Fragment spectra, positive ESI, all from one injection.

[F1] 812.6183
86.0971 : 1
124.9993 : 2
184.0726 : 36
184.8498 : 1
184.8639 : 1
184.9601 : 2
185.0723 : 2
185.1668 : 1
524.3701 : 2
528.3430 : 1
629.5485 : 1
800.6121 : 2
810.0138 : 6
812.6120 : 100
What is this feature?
Level 3: PC 38:3 | C46H86NO8P | [M+H]+. Retention time: 7.4 min.
Peaks:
- m/z 124.9993 C2H6O4P+
- m/z 184.0726 C5H15NO4P+
- m/z 524.3701 C26H55NO7P+
- m/z 812.6120 C46H87NO8P+ (precursor)

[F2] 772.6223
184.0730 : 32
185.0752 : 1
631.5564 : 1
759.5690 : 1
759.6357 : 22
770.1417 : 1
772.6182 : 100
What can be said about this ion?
ether phosphatidylcholine; PC O-36:2; C44H86NO7P; [M+H]+. Retention time: 7.5 min.
Peaks:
- m/z 184.0730 C5H15NO4P+
- m/z 772.6182 C44H87NO7P+ (precursor)

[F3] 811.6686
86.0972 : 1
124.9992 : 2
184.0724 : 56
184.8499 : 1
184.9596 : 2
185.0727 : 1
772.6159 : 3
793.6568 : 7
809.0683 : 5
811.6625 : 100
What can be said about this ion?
[M+H]+ of SM 42:3;O2, C47H91N2O6P (rule-based lipid annotation). Retention time: 7.5 min.
Peaks:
- m/z 184.0724 C5H15NO4P+
- m/z 793.6568 C47H90N2O5P+ loss of H2O
- m/z 811.6625 C47H92N2O6P+ (precursor)

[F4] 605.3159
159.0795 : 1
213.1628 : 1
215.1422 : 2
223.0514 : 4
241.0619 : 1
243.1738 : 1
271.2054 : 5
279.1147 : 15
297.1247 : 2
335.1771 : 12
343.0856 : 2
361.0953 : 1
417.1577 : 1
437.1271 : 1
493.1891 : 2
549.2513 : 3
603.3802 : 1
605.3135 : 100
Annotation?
[M+H]+ of Bis (2,4-di-tert-butylphenyl) pentaerythritol diphosphite (C33H50O6P2); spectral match. CC(C)(C)c1ccc(OP2OCC3(CO2)COP(Oc2ccc(C(C)(C)C)cc2C(C)(C)C)OC3)c(C(C)(C)C)c1. Retention time: 7.5 min.
Peaks:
- m/z 159.0795 C11H11O+
- m/z 213.1628 C16H21+
- m/z 215.1422 C15H19O+
- m/z 223.0514 C11H12O3P+
- m/z 243.1738 C17H23O+
- m/z 271.2054 C19H27O+
- m/z 335.1771 C19H28O3P+
- m/z 605.3135 C33H51O6P2+ (precursor)

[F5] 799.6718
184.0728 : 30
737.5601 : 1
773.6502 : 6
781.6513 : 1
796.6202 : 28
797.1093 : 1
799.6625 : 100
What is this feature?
SM 41:2;O2, C46H91N2O6P, [M+H]+; sphingomyelin by its class-specific fragments. Retention time: 7.7 min.
Peaks:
- m/z 184.0728 C5H15NO4P+
- m/z 773.6502 C44H90N2O6P+ loss of C2H2
- m/z 799.6625 C46H92N2O6P+ (precursor)

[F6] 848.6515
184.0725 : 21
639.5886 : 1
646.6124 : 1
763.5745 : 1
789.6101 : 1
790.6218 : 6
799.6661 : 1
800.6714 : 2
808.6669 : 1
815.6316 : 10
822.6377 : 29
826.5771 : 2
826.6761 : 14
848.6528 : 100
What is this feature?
ether phosphatidylcholine; PC O-42:6; C50H90NO7P; [M+H]+. Retention time: 7.7 min.
Peaks:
- m/z 184.0725 C5H15NO4P+
- m/z 822.6377 C48H89NO7P+ loss of C2H2
- m/z 848.6528 C50H91NO7P+ (precursor)

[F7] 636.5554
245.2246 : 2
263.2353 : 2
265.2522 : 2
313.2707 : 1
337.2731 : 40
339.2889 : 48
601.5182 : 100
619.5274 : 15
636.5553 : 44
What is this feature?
Fragments are those of a diacylglycerol. Mass fits DG 18:1_18:2, C39H70O5, as [M+NH4]+. Chain lengths come from the fragments; sn-positions and double-bond positions are open. Retention time: 7.9 min.
Peaks:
- m/z 337.2731 C21H37O3+
- m/z 339.2889 C21H39O3+
- m/z 601.5182 C39H69O4+ loss of H2O + NH3
- m/z 619.5274 C39H71O5+ loss of NH3
- m/z 636.5553 C39H74NO5+ (precursor)

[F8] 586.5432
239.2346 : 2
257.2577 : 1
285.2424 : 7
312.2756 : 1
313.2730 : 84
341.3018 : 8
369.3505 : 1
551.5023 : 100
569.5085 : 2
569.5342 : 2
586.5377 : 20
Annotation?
Head-group and chain ions give diacylglycerol: DG 16:0_16:0, C35H68O5, [M+NH4]+. Branching and the place of the chain on the backbone are not determined. Retention time: 7.9 min.
Peaks:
- m/z 285.2424 C17H33O3+
- m/z 313.2730 C19H37O3+
- m/z 341.3018 C21H41O3+
- m/z 551.5023 C35H67O4+ loss of H2O + NH3
- m/z 586.5377 C35H72NO5+ (precursor)

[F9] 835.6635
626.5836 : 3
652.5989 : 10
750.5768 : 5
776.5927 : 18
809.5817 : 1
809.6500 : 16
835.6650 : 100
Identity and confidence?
C47H93N2NaO6P+; most likely C47H93N2O6P as [M+Na]+. No structure assigned. Likely class: Sphingolipids. Retention time: 8.0 min.
Peaks:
- m/z 750.5768 C42H82NNaO6P+ loss of C5H11N
- m/z 776.5927 C44H84NNaO6P+ loss of C3H9N
- m/z 835.6650 C47H93N2NaO6P+ (precursor)

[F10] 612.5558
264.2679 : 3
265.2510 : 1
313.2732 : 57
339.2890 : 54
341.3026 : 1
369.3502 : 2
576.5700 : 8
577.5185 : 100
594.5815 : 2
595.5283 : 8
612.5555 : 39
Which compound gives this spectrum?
Fragments are those of a diacylglycerol. Mass fits DG 16:0_18:1, C37H70O5, as [M+NH4]+. Retention time: 8.0 min.
Peaks:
- m/z 313.2732 C19H37O3+
- m/z 339.2890 C21H39O3+
- m/z 577.5185 C37H69O4+ loss of H2O + NH3
- m/z 595.5283 C37H71O5+ loss of NH3
- m/z 612.5555 C37H74NO5+ (precursor)

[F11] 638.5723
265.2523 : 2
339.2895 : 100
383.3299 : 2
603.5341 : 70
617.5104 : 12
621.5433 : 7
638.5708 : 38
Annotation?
Fragments are those of a diacylglycerol. Mass fits DG 18:1_18:1, C39H72O5, as [M+NH4]+. Retention time: 8.0 min.
Peaks:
- m/z 339.2895 C21H39O3+
- m/z 603.5341 C39H71O4+ loss of H2O + NH3
- m/z 621.5433 C39H73O5+ loss of NH3
- m/z 638.5708 C39H76NO5+ (precursor)

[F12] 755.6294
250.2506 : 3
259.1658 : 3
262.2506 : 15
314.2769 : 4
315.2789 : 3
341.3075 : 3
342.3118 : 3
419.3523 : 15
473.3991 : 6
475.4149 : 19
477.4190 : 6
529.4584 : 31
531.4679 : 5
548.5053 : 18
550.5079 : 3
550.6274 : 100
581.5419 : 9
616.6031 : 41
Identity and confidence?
Unassigned. Retention time: 8.4 min.

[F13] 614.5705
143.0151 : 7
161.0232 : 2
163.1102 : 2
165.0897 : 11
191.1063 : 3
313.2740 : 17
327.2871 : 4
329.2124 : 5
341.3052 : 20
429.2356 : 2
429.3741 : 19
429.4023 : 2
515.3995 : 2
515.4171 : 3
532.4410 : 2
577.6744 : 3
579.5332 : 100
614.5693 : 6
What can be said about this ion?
Fragments are those of a diacylglycerol. Mass fits DG 16:0_18:0, C37H72O5, as [M+NH4]+. Branching and the place of the chain on the backbone are not determined. Retention time: 8.5 min.
Peaks:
- m/z 165.0897 C10H13O2+
- m/z 313.2740 C19H37O3+
- m/z 327.2871 C20H39O3+
- m/z 341.3052 C21H41O3+
- m/z 579.5332 C37H71O4+ loss of H2O + NH3
- m/z 614.5693 C37H76NO5+ (precursor)

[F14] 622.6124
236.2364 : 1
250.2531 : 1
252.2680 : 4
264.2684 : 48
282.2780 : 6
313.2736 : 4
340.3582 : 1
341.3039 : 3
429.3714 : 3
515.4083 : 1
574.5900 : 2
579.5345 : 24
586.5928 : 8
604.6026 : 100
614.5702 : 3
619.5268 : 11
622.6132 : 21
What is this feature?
Lipid: Cer 18:1;O2/22:0 (C40H79NO3, [M+H]+). Retention time: 8.5 min.
Peaks:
- m/z 264.2684 C18H34N+
- m/z 282.2780 C18H36NO+
- m/z 586.5928 C40H76NO+ loss of 2 H2O
- m/z 604.6026 C40H78NO2+ loss of H2O
- m/z 622.6132 C40H80NO3+ (precursor)

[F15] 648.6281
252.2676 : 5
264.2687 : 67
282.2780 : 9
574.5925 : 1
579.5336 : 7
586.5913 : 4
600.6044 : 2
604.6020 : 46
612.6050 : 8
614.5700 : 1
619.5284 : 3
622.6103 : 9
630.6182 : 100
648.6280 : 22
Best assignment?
Cer 18:1;O2/24:1, C42H81NO3, [M+H]+; ceramide by its class-specific fragments. Retention time: 8.5 min.
Peaks:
- m/z 252.2676 C17H34N+
- m/z 264.2687 C18H34N+
- m/z 282.2780 C18H36NO+
- m/z 586.5913 C40H76NO+ loss of C2H6O2
- m/z 604.6020 C40H78NO2+ loss of C2H4O
- m/z 612.6050 C42H78NO+ loss of 2 H2O
- m/z 622.6103 C40H80NO3+ loss of C2H2
- m/z 630.6182 C42H80NO2+ loss of H2O
- m/z 648.6280 C42H82NO3+ (precursor)

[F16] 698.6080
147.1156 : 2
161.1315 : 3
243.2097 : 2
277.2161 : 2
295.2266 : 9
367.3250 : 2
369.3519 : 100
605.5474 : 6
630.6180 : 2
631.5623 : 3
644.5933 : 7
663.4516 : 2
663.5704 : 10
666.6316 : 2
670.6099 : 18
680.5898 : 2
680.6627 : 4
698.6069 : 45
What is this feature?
C45H80NO4+; most likely C45H76O4 as [M+NH4]+. No structure assigned. Likely class: Steroids and steroid derivatives. Retention time: 8.6 min.
Peaks:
- m/z 295.2266 C18H31O3+
- m/z 369.3519 C27H45+
- m/z 605.5474 C39H73O4+ loss of C6H7N
- m/z 644.5933 C42H78NO3+ loss of C3H2O
- m/z 663.5704 C45H75O3+ loss of H2O + NH3
- m/z 670.6099 C44H80NO3+ loss of CO
- m/z 698.6069 C45H80NO4+ (precursor)

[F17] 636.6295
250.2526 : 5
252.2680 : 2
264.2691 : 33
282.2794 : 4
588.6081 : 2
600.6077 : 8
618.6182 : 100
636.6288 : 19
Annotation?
Level 3: Cer 18:1;O2/23:0 | C41H81NO3 | [M+H]+. Retention time: 8.7 min.
Peaks:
- m/z 250.2526 C17H32N+
- m/z 264.2691 C18H34N+
- m/z 282.2794 C18H36NO+
- m/z 600.6077 C41H78NO+ loss of 2 H2O
- m/z 618.6182 C41H80NO2+ loss of H2O
- m/z 636.6288 C41H82NO3+ (precursor)

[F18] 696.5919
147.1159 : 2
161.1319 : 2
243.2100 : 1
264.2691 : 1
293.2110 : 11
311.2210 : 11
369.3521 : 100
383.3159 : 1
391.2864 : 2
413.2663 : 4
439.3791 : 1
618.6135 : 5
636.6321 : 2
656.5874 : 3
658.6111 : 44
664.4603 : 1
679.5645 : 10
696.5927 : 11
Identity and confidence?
C45H78NO4+; most likely C45H74O4 as [M+NH4]+. No structure assigned. Likely class: Steroids and steroid derivatives. Retention time: 8.8 min.
Peaks:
- m/z 293.2110 C18H29O3+
- m/z 311.2210 C18H31O4+
- m/z 369.3521 C27H45+
- m/z 413.2663 C26H37O4+
- m/z 679.5645 C45H75O4+ loss of NH3
- m/z 696.5927 C45H78NO4+ (precursor)

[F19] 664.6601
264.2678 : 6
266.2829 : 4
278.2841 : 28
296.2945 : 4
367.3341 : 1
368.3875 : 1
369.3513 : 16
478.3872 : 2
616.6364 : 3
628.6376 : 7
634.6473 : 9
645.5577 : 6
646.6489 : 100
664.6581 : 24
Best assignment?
The ion is C43H86NO3+. Likely class: Sphingolipids. Retention time: 9.1 min.
Peaks:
- m/z 264.2678 C18H34N+
- m/z 278.2841 C19H36N+
- m/z 628.6376 C43H82NO+ loss of 2 H2O
- m/z 634.6473 C42H84NO2+ loss of CH2O
- m/z 646.6489 C43H84NO2+ loss of H2O
- m/z 664.6581 C43H86NO3+ (precursor)

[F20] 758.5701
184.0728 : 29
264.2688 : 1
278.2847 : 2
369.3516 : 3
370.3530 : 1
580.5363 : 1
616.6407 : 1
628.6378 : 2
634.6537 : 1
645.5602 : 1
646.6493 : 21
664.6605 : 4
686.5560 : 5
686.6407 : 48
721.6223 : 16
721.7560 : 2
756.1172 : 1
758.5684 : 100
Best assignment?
phosphatidylcholine; PC 34:2; C42H80NO8P; [M+H]+. Retention time: 9.1 min.
Peaks:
- m/z 184.0728 C5H15NO4P+
- m/z 278.2847 C19H36N+
- m/z 369.3516 C27H45+
- m/z 758.5684 C42H81NO8P+ (precursor)

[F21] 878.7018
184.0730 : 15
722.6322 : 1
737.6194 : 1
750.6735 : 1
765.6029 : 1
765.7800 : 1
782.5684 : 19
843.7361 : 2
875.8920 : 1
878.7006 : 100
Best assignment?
Level 3: PC O-44:5 | C52H96NO7P | [M+H]+. Sum composition; the individual chains are not resolved. Retention time: 9.1 min.
Peaks:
- m/z 184.0730 C5H15NO4P+
- m/z 737.6194 C45H86O5P+ loss of C7H11NO2
- m/z 878.7006 C52H97NO7P+ (precursor)

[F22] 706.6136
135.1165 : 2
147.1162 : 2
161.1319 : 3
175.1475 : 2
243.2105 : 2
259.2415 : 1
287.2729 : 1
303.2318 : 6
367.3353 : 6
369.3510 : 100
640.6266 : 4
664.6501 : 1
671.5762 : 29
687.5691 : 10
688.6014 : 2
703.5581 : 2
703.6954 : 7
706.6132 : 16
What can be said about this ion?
[M+NH4]+ of CE 20:4;O, C47H76O3. Retention time: 9.3 min.
Peaks:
- m/z 303.2318 C20H31O2+
- m/z 367.3353 C27H43+
- m/z 369.3510 C27H45+
- m/z 671.5762 C47H75O2+ loss of H2O + NH3
- m/z 706.6132 C47H80NO3+ (precursor)

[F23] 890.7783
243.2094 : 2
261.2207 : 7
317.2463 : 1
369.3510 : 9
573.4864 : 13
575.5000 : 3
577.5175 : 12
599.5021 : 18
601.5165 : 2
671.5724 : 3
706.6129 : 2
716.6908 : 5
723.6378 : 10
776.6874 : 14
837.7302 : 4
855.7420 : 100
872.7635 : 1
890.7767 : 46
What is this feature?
C55H104NO7+; most likely C55H100O7 as [M+NH4]+. No structure assigned. Likely class: Glycerolipids. Retention time: 9.3 min.
Peaks:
- m/z 261.2207 C18H29O+
- m/z 369.3510 C27H45+
- m/z 573.4864 C37H65O4+
- m/z 577.5175 C37H69O4+
- m/z 716.6908 C47H90NO3+ loss of C8H14O4
- m/z 776.6874 C52H90NO3+ loss of C3H14O4
- m/z 837.7302 C55H97O5+ loss of 2 H2O + NH3
- m/z 855.7420 C55H99O6+ loss of H2O + NH3
- m/z 890.7767 C55H104NO7+ (precursor)

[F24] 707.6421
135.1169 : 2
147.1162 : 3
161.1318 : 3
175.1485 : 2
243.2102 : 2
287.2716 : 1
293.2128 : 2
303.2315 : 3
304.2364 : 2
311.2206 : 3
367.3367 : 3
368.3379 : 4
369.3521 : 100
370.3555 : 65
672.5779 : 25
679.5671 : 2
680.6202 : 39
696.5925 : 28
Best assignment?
Unknown. Retention time: 9.3 min.

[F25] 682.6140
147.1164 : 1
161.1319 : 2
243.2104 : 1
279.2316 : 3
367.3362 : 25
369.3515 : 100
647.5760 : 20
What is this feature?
[M+NH4]+ of CE 18:2;O, C45H76O3. Retention time: 9.3 min.
Peaks:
- m/z 367.3362 C27H43+
- m/z 369.3515 C27H45+
- m/z 647.5760 C45H75O2+ loss of H2O + NH3

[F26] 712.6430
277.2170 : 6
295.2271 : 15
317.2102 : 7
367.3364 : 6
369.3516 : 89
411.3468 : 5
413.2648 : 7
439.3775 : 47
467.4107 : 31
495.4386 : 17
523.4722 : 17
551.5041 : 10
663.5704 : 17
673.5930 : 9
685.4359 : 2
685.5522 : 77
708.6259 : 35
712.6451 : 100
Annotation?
Level 3: TG 40:0 | C43H82O6 | [M+NH4]+. Retention time: 9.5 min.
Peaks:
- m/z 277.2170 C18H29O2+
- m/z 295.2271 C18H31O3+
- m/z 317.2102 C20H29O3+
- m/z 367.3364 C27H43+
- m/z 369.3516 C27H45+
- m/z 411.3468 C25H47O4+
- m/z 439.3775 C27H51O4+
- m/z 467.4107 C29H55O4+
- m/z 495.4386 C31H59O4+
- m/z 523.4722 C33H63O4+ loss of C10H23NO2
- m/z 551.5041 C35H67O4+ loss of C8H19NO2
- m/z 712.6451 C43H86NO6+ (precursor)

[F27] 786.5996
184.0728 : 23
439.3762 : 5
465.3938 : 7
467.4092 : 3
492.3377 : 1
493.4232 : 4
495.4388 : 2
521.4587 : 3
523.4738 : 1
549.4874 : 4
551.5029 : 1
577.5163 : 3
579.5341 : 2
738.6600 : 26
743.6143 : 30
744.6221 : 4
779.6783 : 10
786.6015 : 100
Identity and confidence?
phosphatidylcholine; PC 36:2; C44H84NO8P; [M+H]+. Retention time: 9.6 min.
Peaks:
- m/z 184.0728 C5H15NO4P+
- m/z 439.3762 C27H51O4+
- m/z 465.3938 C29H53O4+
- m/z 467.4092 C29H55O4+
- m/z 493.4232 C31H57O4+
- m/z 495.4388 C31H59O4+
- m/z 521.4587 C33H61O4+
- m/z 523.4738 C33H63O4+
- m/z 549.4874 C35H65O4+
- m/z 551.5029 C35H67O4+
- m/z 577.5163 C37H69O4+
- m/z 579.5341 C37H71O4+
- m/z 786.6015 C44H85NO8P+ (precursor)

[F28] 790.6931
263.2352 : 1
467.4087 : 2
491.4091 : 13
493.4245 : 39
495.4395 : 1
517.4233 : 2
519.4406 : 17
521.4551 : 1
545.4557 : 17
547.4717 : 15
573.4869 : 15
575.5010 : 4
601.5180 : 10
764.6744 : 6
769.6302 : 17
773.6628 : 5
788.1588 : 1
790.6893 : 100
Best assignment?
Lipid: TG 46:3 (C49H88O6, [M+NH4]+). Retention time: 9.6 min.
Peaks:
- m/z 491.4091 C31H55O4+
- m/z 493.4245 C31H57O4+
- m/z 517.4233 C33H57O4+
- m/z 519.4406 C33H59O4+
- m/z 545.4557 C35H61O4+
- m/z 547.4717 C35H63O4+
- m/z 573.4869 C37H65O4+
- m/z 575.5010 C37H67O4+
- m/z 601.5180 C39H69O4+ loss of C10H23NO2
- m/z 764.6744 C47H90NO6+ loss of C2H2
- m/z 773.6628 C49H89O6+ loss of NH3
- m/z 790.6893 C49H92NO6+ (precursor)

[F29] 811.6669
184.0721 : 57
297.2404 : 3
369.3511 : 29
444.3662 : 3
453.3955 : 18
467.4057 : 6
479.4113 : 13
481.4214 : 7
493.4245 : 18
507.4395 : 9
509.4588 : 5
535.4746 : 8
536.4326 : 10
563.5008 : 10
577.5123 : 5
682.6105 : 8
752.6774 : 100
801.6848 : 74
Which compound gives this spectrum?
SM 42:3;O2, C47H91N2O6P, [M+H]+; sphingomyelin by its class-specific fragments. Retention time: 9.7 min.
Peaks:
- m/z 184.0721 C5H15NO4P+
- m/z 369.3511 C27H45+
- m/z 682.6105 C45H80NO3+ loss of C2H12NO3P

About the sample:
Source: Homo sapiens
Material: plasma
Project: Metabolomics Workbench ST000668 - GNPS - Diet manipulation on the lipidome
